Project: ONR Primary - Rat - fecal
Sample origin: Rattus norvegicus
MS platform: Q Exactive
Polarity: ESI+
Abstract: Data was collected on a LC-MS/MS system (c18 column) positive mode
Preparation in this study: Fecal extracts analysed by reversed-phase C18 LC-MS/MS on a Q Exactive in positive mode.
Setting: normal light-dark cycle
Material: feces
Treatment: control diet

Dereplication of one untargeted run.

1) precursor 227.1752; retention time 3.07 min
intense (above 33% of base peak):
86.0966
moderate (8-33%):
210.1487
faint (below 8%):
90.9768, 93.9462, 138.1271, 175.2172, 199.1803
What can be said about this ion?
Fragments: 210.1487 C12H20NO2+, 86.0966 C5H12N+. The ion is C12H23N2O2+. Class: Carboxylic acids and derivatives. Estimated probability 0.99.

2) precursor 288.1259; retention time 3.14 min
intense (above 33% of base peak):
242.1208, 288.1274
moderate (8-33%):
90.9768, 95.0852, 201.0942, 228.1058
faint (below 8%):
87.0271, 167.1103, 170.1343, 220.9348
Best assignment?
Main product ions: 242.1208 C12H20NO2S+, 201.0942 C10H17O2S+. The ion is C13H22NO4S+. Class: Carboxylic acids and derivatives. Estimated probability 0.91.

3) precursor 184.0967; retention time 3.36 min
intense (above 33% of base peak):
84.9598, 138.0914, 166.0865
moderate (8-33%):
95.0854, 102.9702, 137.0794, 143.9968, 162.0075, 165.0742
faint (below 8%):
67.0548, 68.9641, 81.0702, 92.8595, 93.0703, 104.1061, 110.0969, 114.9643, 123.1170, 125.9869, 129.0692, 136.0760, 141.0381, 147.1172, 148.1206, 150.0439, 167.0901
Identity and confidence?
Ion C9H14NO3+, likely [M+H]+ of C9H13NO3; structure open. Estimated probability 0.93.
